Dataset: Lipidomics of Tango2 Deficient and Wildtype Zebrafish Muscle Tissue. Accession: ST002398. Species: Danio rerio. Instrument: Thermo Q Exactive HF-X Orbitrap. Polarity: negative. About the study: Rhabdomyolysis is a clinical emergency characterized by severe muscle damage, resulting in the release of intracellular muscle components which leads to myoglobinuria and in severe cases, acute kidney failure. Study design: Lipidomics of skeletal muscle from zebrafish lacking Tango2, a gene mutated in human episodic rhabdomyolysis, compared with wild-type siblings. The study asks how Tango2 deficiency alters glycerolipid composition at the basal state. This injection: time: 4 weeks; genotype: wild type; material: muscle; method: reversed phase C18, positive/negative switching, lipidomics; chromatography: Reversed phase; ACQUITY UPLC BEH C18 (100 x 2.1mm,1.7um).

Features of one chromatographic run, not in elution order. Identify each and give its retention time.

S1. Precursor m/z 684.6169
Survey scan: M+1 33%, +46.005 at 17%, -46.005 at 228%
60.9384 0.521; 104.0928 0.271; 109.9114 0.245; 114.8733 0.285; 176.9208 0.240; 177.1070 0.279; 177.1427 0.230; 281.2501 0.564 [C18H33O2-]; 324.3276 0.384 [C21H42NO-]; 325.3133 0.323 [C21H41O2-]; 366.3383 0.477 [C23H44NO2-]; 368.3549 1.000 [C23H46NO2-]; 380.3548 0.563 [C24H46NO2-]; 564.6564 0.261; 638.6104 0.768 [C40H80NO4- (loss of CH2O2)]
Interpretation: The ion is C41H82NO6-. Class: Sphingolipids. (p = 0.97). tR 12.3 min.

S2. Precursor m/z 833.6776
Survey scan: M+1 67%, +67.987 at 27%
60.9382 0.105; 75.9098 0.058; 78.9581 1.000; 152.9956 0.098; 164.8364 0.050; 168.0426 0.732 [C8H8O4-•]; 282.2534 0.072; 283.2651 0.186 [C18H35O2-]; 297.8712 0.057; 338.1456 0.058; 419.2589 0.062; 702.9823 0.063; 773.6579 0.465 [C44H90N2O6P- (loss of C2H4O2)]
Interpretation: Fragments are those of a sphingomyelin. Mass fits SM 40:0;O2, C45H93N2O6P, as [M+HCOO]-. tR 12.4 min.

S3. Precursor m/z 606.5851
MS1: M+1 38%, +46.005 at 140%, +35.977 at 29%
51.9811 0.061; 60.9409 0.079; 60.9439 0.130; 64.0826 0.071; 237.2222 0.253; 263.2382 0.221 [C18H31O-]; 266.2498 0.088 [C17H32NO-]; 267.2310 0.080; 307.3018 0.323 [C21H39O-]; 321.3186 0.078 [C22H41O-]; 324.3267 0.250; 325.3132 0.131 [C21H41O2-]; 350.3432 1.000 [C23H44NO-]; 364.3604 0.126 [C24H46NO-]; 366.3398 0.181 [C23H44NO2-]; 378.3755 0.152 [C25H48NO-]; 487.7601 0.077; 525.8096 0.076; 558.5675 0.125; 576.5742 0.142 [C38H74NO2- (loss of CH2O)]; 606.5867 0.447 [C39H76NO3- precursor]
Interpretation: Likely formula C39H77NO3 ([M-H]-, ion C39H76NO3-). Class: Sphingolipids. (p = 0.94). tR 12.5 min.

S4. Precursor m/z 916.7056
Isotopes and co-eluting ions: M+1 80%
78.9577 0.147; 93.0565 0.101 [C3H9O3-]; 255.2335 1.000 [C16H31O2-]; 281.2491 0.892 [C18H33O2-]; 353.0664 0.105 [C12H18O10P-]; 365.3431 0.138 [C24H45O2-]; 367.3594 0.323 [C24H47O2-]; 393.3747 0.379 [C26H49O2-]; 702.0980 0.207; 856.6785 0.143
Interpretation: phosphatidylcholine; PC 42:1; C50H98NO8P; [M+HCOO]-. tR 13.1 min.

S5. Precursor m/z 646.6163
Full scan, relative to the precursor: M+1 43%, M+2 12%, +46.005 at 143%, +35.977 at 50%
64.0772 0.051; 140.8849 0.040; 144.0077 0.040; 214.8894 0.043; 215.7636 0.418; 221.8801 0.047; 232.9239 0.044; 237.2225 0.281 [C16H29O-]; 263.2388 0.162 [C18H31O-]; 347.3321 0.232 [C24H43O-]; 364.3606 0.138 [C24H46NO-]; 365.3426 0.094 [C24H45O2-]; 390.3750 1.000 [C26H48NO-]; 406.3685 0.097; 513.0194 0.046; 598.5907 0.065; 614.5901 0.060 [C41H76NO2- (loss of CH4O)]; 616.6072 0.091 [C41H78NO2- (loss of CH2O)]; 646.6198 0.301 [C42H80NO3- precursor]
Interpretation: The ion is C42H80NO3-. Class: Sphingolipids. (p = 1.00). tR 12.7 min.

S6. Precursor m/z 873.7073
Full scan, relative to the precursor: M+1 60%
78.9579 1.000; 89.0236 0.484; 101.0240 0.165 [C4H5O3-]; 168.0428 0.681 [C4H11NO4P-]; 218.9787 0.705; 265.3004 0.186; 556.0945 0.193; 813.6917 0.441 [C47H94N2O6P- (loss of C2H4O2)]
Interpretation: [M+HCOO]- of SM 43:1;O2, C48H97N2O6P (rule-based lipid annotation). tR 13.0 min.

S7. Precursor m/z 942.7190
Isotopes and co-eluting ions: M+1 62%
78.9577 0.073; 102.0379 0.040; 168.0438 0.049 [C4H11NO4P-]; 209.2330 0.038; 249.7422 0.039; 255.2327 0.046; 281.2489 1.000 [C18H33O2-]; 345.2314 0.043; 393.3760 0.336 [C26H49O2-]; 409.4149 0.040; 701.6272 0.052; 882.6918 0.067
Interpretation: Likely formula C52H100NO8P ([M+HCOO]-, ion C53H101NO10P-). Class: Glycerophospholipids. (p = 0.94). tR 13.0 min.

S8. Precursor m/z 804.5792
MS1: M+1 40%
60.9377 0.215; 75.9822 0.071; 119.1205 0.076; 201.1091 0.077; 255.2328 0.506 [C16H31O2-]; 281.2494 1.000 [C18H33O2-]; 744.5541 0.094
Interpretation: Lipid: PC 16:0_18:1 (C42H82NO8P, [M+HCOO]-). tR 18.2 min.

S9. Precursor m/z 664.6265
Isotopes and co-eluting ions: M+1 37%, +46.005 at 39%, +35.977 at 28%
60.9363 0.141; 60.9393 0.177; 95.0995 0.106; 202.1279 0.112; 225.2221 0.185; 255.2347 0.301 [C16H31O2-]; 267.2330 1.000 [C17H31O2-]; 364.3591 0.412 [C24H46NO-]; 365.3432 0.646 [C24H45O2-]; 390.3765 0.292 [C26H48NO-]; 406.3708 0.433 [C26H48NO2-]; 408.3865 0.909 [C26H50NO2-]; 420.3857 0.617 [C27H50NO2-]; 424.3836 0.218; 429.4182 0.120; 628.6024 0.120; 636.1760 0.135; 664.6320 0.378 [C42H82NO4- precursor]
Interpretation: The ion is C42H82NO4-. Class: Sphingolipids. (p = 0.97). tR 12.3 min.

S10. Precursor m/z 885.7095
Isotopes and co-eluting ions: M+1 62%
78.9581 1.000; 165.8744 0.046; 168.0426 0.875 [C8H8O4-•]; 218.9336 0.043; 249.9381 0.045; 527.8127 0.055; 631.1331 0.045; 702.0599 0.100; 825.6882 0.569 [C48H94N2O6P- (loss of C2H4O2)]
Interpretation: sphingomyelin; SM 44:2;O2; C49H97N2O6P; [M+HCOO]-. tR 12.6 min.

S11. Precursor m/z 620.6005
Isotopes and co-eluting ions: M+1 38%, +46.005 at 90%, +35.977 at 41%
54.0578 0.033; 60.9434 0.088; 133.1053 0.041; 210.0335 0.037; 228.2051 0.040; 237.2226 0.337 [C16H29O-]; 263.2393 0.210 [C18H31O-]; 266.2477 0.091; 268.2649 0.046 [C17H34NO-]; 314.2965 0.040; 321.3171 0.283 [C22H41O-]; 337.3495 0.062; 338.3448 0.145 [C22H44NO-]; 339.3264 0.130; 364.3594 1.000 [C24H46NO-]; 380.3555 0.116 [C24H46NO2-]; 422.7197 0.043; 572.5792 0.084 [C39H74NO- (loss of CH4O2)]; 588.5740 0.073 [C39H74NO2- (loss of CH4O)]; 590.5880 0.121 [C39H76NO2- (loss of CH2O)]; 620.6017 0.362 [C40H78NO3- precursor]
Interpretation: C40H79NO3, [M-H]-: Cer 40:1;O2 or an isomer (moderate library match). Only the total of carbons and double bonds is known. Class: ceramide. tR 12.7 min.

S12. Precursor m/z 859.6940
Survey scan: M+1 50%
78.9581 1.000; 89.0235 0.080; 101.0235 0.066; 168.0427 0.745 [C8H8O4-•]; 282.8117 0.055; 346.7320 0.054; 585.0278 0.059; 799.6672 0.383
Interpretation: [M+HCOO]- of SM 42:1;O2, C47H95N2O6P (rule-based lipid annotation). Sum composition; the individual chains are not resolved. tR 12.8 min.

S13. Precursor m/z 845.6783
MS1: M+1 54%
59.0128 0.247; 60.9405 0.062; 60.9434 0.062; 71.0130 0.084; 78.9581 1.000; 89.0235 0.255; 101.0240 0.082 [C4H5O3-]; 113.0236 0.058; 158.8801 0.050; 168.0427 0.750 [C8H8O4-•]; 472.6828 0.050; 498.7805 0.047; 702.4197 0.081; 785.6542 0.490 [C45H90N2O6P- (loss of C2H4O2)]
Interpretation: Level 3: SM 41:1;O2 | C46H93N2O6P | [M+HCOO]-. tR 12.5 min.

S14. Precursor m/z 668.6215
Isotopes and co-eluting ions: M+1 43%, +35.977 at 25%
60.0448 0.123 [C2H6NO-]; 60.9417 0.314; 88.0391 0.116; 160.8418 0.227; 239.2386 0.130 [C16H31O-]; 267.2341 0.245 [C17H31O2-]; 269.2498 0.292 [C17H33O2-]; 281.2500 0.365 [C18H33O2-]; 309.3174 0.978 [C21H41O-]; 354.3389 0.118 [C22H44NO2-]; 355.3229 0.742 [C22H43O3-]; 398.3646 0.419 [C24H48NO3-]; 410.3652 0.132 [C25H48NO3-]; 668.6219 1.000 [C41H82NO5- precursor]
Interpretation: Tentative composition C41H82NO5-. Another ion of the same compound would help confirm this. (p = 0.74). tR 12.4 min.
